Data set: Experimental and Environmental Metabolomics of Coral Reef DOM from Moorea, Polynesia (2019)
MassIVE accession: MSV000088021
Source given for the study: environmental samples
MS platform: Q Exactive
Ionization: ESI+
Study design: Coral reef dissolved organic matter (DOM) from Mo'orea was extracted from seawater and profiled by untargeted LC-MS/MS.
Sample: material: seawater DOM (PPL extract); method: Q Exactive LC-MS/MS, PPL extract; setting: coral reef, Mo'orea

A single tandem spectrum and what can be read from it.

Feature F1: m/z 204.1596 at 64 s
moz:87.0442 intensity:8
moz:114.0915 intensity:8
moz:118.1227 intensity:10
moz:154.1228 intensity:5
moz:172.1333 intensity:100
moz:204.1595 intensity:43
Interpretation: Ion formula C10H22NO3+; adduct and structure open.
Fragment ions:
- 204.1595 precursor
- 172.1333 C9H18NO2+ (CH4O lost)
- 154.1228 C9H16NO+ (CH6O2 lost)
- 118.1227 C6H16NO+ (C4H6O2 lost)
- 114.0915 C6H12NO+ (C4H10O2 lost)
- 87.0442 C4H7O2+
